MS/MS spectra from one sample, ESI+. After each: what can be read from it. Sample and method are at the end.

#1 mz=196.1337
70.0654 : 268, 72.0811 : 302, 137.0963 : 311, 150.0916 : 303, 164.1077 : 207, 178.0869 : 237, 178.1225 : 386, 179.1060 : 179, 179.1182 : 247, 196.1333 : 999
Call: The ion is C11H18NO2+. Eluted at 3.0 min.
Assigned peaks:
- 196.1333 = C11H18NO2+ precursor
- 178.1225 = C11H16NO+ (loss of H2O)
- 164.1077 = C10H14NO+ (loss of CH4O)
- 150.0916 = C9H12NO+ (loss of C2H6O)
- 137.0963 = C9H13O+ (loss of C2H5NO)
- 72.0811 = C4H10N+
- 70.0654 = C4H8N+

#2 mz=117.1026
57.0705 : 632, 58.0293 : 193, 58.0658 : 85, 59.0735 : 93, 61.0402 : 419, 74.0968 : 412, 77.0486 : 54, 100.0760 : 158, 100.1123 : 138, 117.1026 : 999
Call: Ion C5H13N2O+, likely [M+H]+ of C5H12N2O; structure open. Eluted at 0.9 min.
Assigned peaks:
- 117.1026 = C5H13N2O+ precursor
- 100.0760 = C5H10NO+ (loss of NH3)
- 74.0968 = C4H12N+ (loss of HNCO)
- 58.0658 = C3H8N+ (loss of C2H5NO)
- 58.0293 = C2H4NO+ (loss of C3H9N)
- 57.0705 = C4H9+ (loss of CH4N2O)

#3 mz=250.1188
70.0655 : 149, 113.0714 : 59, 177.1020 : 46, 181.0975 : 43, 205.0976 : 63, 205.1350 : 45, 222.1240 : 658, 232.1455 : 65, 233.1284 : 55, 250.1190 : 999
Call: The ion is C12H16N3O3+. Eluted at 1.4 min.
Assigned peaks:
- 250.1190 = C12H16N3O3+ precursor
- 222.1240 = C11H16N3O2+ (loss of CO)
- 205.0976 = C11H13N2O2+ (loss of CH3NO)
- 181.0975 = C9H13N2O2+ (loss of C3H3NO)
- 177.1020 = C10H13N2O+ (loss of C2H3NO2)
- 113.0714 = C5H9N2O+
- 70.0655 = C4H8N+

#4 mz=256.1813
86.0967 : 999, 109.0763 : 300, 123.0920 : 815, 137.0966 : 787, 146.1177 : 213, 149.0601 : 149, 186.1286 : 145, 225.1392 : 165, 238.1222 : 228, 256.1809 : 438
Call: The ion is C16H22N3+. This ion alone may not settle the call. Eluted at 2.8 min.
Assigned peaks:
- 256.1809 = C16H22N3+ precursor
- 225.1392 = C15H17N2+ (loss of CH5N)
- 186.1286 = C13H16N+ (loss of C3H6N2)
- 123.0920 = C7H11N2+
- 109.0763 = C6H9N2+
- 86.0967 = C5H12N+

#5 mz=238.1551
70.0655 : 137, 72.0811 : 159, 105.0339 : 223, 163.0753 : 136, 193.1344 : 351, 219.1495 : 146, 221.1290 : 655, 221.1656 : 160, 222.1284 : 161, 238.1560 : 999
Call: The ion is C12H20N3O2+. Eluted at 2.6 min.
Assigned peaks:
- 238.1560 = C12H20N3O2+ precursor
- 221.1290 = C12H17N2O2+ (loss of NH3)
- 193.1344 = C11H17N2O+ (loss of CH3NO)
- 163.0753 = C10H11O2+ (loss of C2H9N3)
- 105.0339 = C7H5O+
- 72.0811 = C4H10N+
- 70.0655 = C4H8N+

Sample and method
Species: Homo sapiens
MS platform: Q Exactive
Preparation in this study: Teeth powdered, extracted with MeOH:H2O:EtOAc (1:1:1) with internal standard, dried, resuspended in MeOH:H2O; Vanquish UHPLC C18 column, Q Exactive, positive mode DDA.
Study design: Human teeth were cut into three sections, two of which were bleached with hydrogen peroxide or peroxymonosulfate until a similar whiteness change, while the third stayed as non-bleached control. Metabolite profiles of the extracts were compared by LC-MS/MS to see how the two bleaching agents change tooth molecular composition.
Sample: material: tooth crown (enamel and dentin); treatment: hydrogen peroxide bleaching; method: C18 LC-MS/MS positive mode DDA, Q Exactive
Project: phase 3 300 human teeth samples
Keywords: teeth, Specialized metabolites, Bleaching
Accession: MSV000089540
